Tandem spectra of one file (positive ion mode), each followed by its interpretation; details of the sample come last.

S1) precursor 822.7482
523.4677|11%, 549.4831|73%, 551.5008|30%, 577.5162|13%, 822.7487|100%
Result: Level 3: TG 48:1 | C51H96O6 | [M+NH4]+. Elutes at 15.0 min.
Peak assignments: m/z 822.7487 precursor; m/z 577.5162 C37H69O4+; m/z 551.5008 C35H67O4+

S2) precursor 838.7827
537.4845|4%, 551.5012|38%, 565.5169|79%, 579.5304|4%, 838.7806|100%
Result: [M+NH4]+ of TG 49:0, C52H100O6 (rule-based lipid annotation). Elutes at 14.9 min.
Peak assignments: m/z 838.7806 precursor; m/z 565.5169 C36H69O4+; m/z 551.5012 C35H67O4+; m/z 537.4845 C34H65O4+

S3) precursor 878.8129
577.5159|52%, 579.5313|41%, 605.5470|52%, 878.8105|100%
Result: triacylglycerol; TG 52:1; C55H104O6; [M+NH4]+. Elutes at 15.0 min.
Peak assignments: m/z 878.8105 precursor; m/z 605.5470 C39H73O4+; m/z 579.5313 C37H71O4+; m/z 577.5159 C37H69O4+

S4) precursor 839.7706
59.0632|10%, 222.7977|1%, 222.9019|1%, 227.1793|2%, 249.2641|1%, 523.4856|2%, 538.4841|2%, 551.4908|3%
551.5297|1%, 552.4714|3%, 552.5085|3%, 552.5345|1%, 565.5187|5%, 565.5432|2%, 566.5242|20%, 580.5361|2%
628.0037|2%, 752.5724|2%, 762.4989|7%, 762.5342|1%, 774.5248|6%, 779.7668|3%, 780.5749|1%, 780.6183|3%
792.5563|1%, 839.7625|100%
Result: No annotation. Elutes at 15.0 min.

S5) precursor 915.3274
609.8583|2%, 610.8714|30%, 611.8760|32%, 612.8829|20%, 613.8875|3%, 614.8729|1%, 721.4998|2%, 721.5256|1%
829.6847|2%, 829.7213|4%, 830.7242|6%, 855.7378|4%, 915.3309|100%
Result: No annotation. Elutes at 14.8 min.

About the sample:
Organism: Mus musculus
Method: QTOF positive mode
Material: sciatic nerve
Time: 36 weeks of age
Treatment: high-fat diet (54% kcal lard)
Genotype: ob/+ heterozygote
Strain: BTBR
Title: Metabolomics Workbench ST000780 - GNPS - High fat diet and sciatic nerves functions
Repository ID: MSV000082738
